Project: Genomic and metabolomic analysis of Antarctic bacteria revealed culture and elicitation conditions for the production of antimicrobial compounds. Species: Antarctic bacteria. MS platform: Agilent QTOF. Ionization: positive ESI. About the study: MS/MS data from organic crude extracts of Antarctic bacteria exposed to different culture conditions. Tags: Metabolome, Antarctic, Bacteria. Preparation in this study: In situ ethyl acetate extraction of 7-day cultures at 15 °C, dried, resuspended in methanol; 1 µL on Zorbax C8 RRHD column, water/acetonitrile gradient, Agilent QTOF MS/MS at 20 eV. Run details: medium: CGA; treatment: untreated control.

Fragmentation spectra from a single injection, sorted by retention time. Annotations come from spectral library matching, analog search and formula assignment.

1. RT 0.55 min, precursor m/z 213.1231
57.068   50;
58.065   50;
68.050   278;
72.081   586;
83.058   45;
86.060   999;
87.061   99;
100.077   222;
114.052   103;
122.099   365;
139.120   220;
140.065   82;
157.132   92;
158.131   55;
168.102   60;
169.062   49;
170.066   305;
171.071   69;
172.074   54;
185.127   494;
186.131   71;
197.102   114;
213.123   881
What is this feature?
Likely formula C10H16N2O3 ([M+H]+, ion C10H17N2O3+). (p = 0.98).
Chance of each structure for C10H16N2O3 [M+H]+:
  CC(C)C1NC(=O)C2CC(O)CN2C1=O 48%
  CC(C)C1NC(=O)C2C(O)CCN2C1=O 6%
  none of these 46%
Peak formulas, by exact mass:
  57.068: C4H9+
  58.065: C3H8N+
  68.050: C4H6N+
  72.081: C4H10N+
  83.058: C4H7N2+
  86.060: C4H8NO+
  100.077: C5H10NO+
  157.132: C8H17N2O+
  168.102: C9H14NO2+
  169.062: C7H9N2O3+
  185.127: C9H17N2O2+
  213.123: C10H17N2O3+ (precursor)

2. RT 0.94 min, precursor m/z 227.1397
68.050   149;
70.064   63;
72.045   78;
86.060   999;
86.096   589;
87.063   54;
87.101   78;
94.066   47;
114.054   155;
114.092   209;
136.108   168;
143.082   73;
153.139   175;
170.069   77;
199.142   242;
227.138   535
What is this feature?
Neutral formula C11H18N2O3 ([M+H]+); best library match cyclo(L-Leu-L-4-Hyp), SMILES CC(C)CC1NC(=O)C2CC(O)CN2C1=O. No standard was run, so an isomer is possible.
Peak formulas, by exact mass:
  68.050: C4H6N+
  72.045: C3H6NO+
  86.060: C4H8NO+
  86.096: C5H12N+
  114.054: C5H8NO2+
  114.092: C6H12NO+
  143.082: C6H11N2O2+
  153.139: C9H17N2+
  199.142: C10H19N2O2+
  227.138: C11H19N2O3+ (precursor)

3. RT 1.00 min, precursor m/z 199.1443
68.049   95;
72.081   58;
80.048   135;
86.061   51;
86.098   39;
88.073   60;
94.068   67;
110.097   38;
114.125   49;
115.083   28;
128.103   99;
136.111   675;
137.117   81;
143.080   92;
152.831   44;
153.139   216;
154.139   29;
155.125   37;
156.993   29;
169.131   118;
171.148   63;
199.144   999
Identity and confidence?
Ion formula C10H19N2O2+; adduct and structure open. May be an in-source fragment. (p = 1.00).
Peak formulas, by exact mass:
  68.049: C4H6N+
  72.081: C4H10N+
  80.048: C5H6N+
  86.061: C4H8NO+
  86.098: C5H12N+
  110.097: C7H12N+
  136.111: C9H14N+
  143.080: C6H11N2O2+
  153.139: C9H17N2+
  169.131: C9H17N2O+
  171.148: C9H19N2O+
  199.144: C10H19N2O2+ (precursor)

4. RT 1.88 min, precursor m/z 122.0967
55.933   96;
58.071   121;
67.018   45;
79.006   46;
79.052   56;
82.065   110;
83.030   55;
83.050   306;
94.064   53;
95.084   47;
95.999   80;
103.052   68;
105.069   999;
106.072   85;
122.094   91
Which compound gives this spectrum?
Likely formula C8H11N ([M+H]+, ion C8H12N+). (p = 0.95).
Chance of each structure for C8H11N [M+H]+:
  Phenethylamine, NCCc1ccccc1 13%
  Phenylethylamine, CC(N)c1ccccc1 5%
  2-methyl-6-methylidenecyclohexa-2,4-dien-1-amine, C=C1C=CC=C(C)C1N 4%
  none of these 78%
Peak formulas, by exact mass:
  82.065: C5H8N+
  94.064: C6H8N+
  95.084: C7H11+
  105.069: C8H9+

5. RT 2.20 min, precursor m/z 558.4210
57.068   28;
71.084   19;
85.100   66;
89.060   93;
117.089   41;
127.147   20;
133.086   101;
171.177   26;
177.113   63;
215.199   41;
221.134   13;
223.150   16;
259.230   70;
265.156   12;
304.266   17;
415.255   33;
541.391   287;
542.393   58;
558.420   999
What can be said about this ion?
Ion formula C27H60NO10+; adduct and structure open. (p = 0.99).
Peak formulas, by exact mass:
  57.068: C4H9+
  71.084: C5H11+
  85.100: C6H13+
  89.060: C4H9O2+
  117.089: C6H13O2+
  127.147: C9H19+
  133.086: C6H13O3+
  177.113: C8H17O4+
  215.199: C13H27O2+
  223.150: C17H19+
  265.156: C19H21O+
  304.266: C20H34NO+
  415.255: C18H39O10+
  541.391: C27H57O10+
  558.420: C27H60NO10+ (precursor)

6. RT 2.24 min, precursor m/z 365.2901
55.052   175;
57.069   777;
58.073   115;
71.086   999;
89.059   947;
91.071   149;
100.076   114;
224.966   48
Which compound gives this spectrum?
Likely formula C19H40O6 ([M+H]+, ion C19H41O6+). (p = 0.94).
Chance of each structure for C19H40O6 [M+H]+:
  3,6,9,12,15-Pentaoxatetracosan-1-ol, CCCCCCCCCOCCOCCOCCOCCOCCO 35%
  CCCCC(CC)CCOCCOCCOCCOCCOCCO 7%
  CCCCCC(C)CCOCCOCCOCCOCCOCCO 5%
  CCCCCCC(C)COCCOCCOCCOCCOCCO 3%
  none of these 50%
Peak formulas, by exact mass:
  57.069: C4H9+
  71.086: C5H11+
  89.059: C4H9O2+

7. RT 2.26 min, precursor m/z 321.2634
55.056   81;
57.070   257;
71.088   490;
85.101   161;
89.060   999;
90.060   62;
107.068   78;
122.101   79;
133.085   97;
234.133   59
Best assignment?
Likely formula C17H36O5 ([M+H]+, ion C17H37O5+). Class: Organooxygen compounds. (p = 0.96).
Chance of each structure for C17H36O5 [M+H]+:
  2-[2-[2-(2-nonoxyethoxy)ethoxy]ethoxy]ethanol, CCCCCCCCCOCCOCCOCCOCCO 30%
  2-[2-[2-[2-(7-methyloctoxy)ethoxy]ethoxy]ethoxy]ethanol, CC(C)CCCCCCOCCOCCOCCOCCO 4%
  none of these 66%
Peak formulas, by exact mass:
  57.070: C4H9+
  85.101: C6H13+
  107.068: C4H11O3+

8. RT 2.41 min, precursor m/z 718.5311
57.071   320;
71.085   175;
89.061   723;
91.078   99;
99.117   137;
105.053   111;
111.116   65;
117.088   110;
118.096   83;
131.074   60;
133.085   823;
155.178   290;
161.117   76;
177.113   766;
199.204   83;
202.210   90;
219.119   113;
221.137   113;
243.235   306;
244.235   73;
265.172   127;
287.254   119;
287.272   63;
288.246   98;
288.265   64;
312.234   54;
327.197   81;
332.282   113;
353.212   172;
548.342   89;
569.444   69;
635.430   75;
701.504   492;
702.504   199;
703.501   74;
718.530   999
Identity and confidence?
Ion formula C35H76NO13+; adduct and structure open. Class: Organooxygen compounds. (p = 0.97).
Peak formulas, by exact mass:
  57.071: C4H9+
  71.085: C5H11+
  89.061: C4H9O2+
  99.117: C7H15+
  105.053: C4H9O3+
  111.116: C8H15+
  133.085: C6H13O3+
  155.178: C11H23+
  161.117: C8H17O3+
  177.113: C8H17O4+
  199.204: C13H27O+
  221.137: C10H21O5+
  287.272: C21H35+
  353.212: C23H29O3+
  569.444: C33H61O7+
  701.504: C35H73O13+
  702.504: C34H72NO13+
  718.530: C35H76NO13+ (precursor)

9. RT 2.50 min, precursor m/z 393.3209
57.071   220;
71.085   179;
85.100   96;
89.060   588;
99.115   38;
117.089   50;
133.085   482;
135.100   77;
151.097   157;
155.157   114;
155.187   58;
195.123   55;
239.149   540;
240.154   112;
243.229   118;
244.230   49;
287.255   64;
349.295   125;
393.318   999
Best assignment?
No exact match. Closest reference: Laureth-5, CCCCCCCCCCCCOCCOCCOCCOCCOCCO ([M+H]+ 407.3367), shifted by -14.0157 (-CH2). Ion C21H45O6+, neutral C21H44O6. Treat the relationship as a lead only.
Peak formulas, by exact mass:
  57.071: C4H9+
  71.085: C5H11+
  85.100: C6H13+
  99.115: C7H15+
  151.097: C6H15O4+
  195.123: C8H19O5+
  239.149: C10H23O6+
  393.318: C21H45O6+ (precursor)

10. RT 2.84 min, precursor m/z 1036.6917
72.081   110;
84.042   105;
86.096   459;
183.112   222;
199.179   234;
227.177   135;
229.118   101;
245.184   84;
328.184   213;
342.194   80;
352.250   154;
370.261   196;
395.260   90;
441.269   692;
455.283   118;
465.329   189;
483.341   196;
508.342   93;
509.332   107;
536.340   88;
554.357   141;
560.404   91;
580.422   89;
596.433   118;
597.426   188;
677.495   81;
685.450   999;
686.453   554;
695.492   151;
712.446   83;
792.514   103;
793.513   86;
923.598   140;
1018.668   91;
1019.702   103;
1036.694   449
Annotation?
Formula C53H93N7O13, ion [M+H]+. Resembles Surfactin C (N1C(=O)C(CC(C)C)NC(=O)C(CC(C)C)NC(=O)C(CCC(=O)O)NC(=O)CC(CCCCCCCCCC(C)C)OC(=O)C(CC(C)C)NC(=O)C(CC(C)C)NC(=O)C(CC(=O)O)NC(=O)C1C(C)C) but not peak for peak; possibly an isomer. Branching and double-bond position are not determined by this spectrum.
Peak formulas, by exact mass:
  86.096: C5H12N+
  227.177: C17H23+
  245.184: C12H25N2O3+
  1036.694: C53H94N7O13+ (precursor)

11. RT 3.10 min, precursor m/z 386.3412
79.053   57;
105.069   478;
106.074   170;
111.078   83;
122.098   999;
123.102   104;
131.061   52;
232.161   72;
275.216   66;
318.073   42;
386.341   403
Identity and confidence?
Likely formula C26H43NO ([M+H]+, ion C26H44NO+). (p = 0.92).
Peak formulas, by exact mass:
  79.053: C6H7+
  105.069: C8H9+
  122.098: C8H12N+
  386.341: C26H44NO+ (precursor)

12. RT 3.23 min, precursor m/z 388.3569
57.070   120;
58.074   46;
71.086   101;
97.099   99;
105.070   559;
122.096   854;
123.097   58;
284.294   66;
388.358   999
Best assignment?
Ion formula C26H46NO+; adduct and structure open. (p = 1.00).
Peak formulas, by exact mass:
  57.070: C4H9+
  71.086: C5H11+
  105.070: C8H9+
  122.096: C8H12N+
  284.294: C18H38NO+
  388.358: C26H46NO+ (precursor)

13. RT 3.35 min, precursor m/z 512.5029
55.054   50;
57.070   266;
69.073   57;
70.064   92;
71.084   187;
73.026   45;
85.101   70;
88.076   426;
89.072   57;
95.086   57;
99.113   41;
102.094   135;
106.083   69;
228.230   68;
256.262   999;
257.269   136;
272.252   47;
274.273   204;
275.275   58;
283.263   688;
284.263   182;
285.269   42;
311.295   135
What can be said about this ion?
Ion formula C32H66NO3+; adduct and structure open. (p = 0.99).
Peak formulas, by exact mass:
  55.054: C4H7+
  57.070: C4H9+
  71.084: C5H11+
  85.101: C6H13+
  95.086: C7H11+
  228.230: C14H30NO+
  256.262: C16H34NO+
  274.273: C16H36NO2+
  283.263: C18H35O2+
  311.295: C20H39O2+

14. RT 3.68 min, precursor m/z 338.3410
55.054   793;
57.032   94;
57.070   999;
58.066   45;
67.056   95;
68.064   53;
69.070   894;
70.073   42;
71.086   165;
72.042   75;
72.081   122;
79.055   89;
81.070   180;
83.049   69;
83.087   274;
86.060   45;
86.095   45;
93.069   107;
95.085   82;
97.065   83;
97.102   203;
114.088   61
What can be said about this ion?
Likely formula C22H43NO ([M+H]+, ion C22H44NO+). (p = 0.94).
Peak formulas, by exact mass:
  55.054: C4H7+
  57.032: C3H5O+
  57.070: C4H9+
  58.066: C3H8N+
  67.056: C5H7+
  69.070: C5H9+
  71.086: C5H11+
  72.081: C4H10N+
  79.055: C6H7+
  81.070: C6H9+
  83.049: C5H7O+
  83.087: C6H11+
  86.060: C4H8NO+
  86.095: C5H12N+
  93.069: C7H9+
  95.085: C7H11+
  97.065: C6H9O+
  97.102: C7H13+
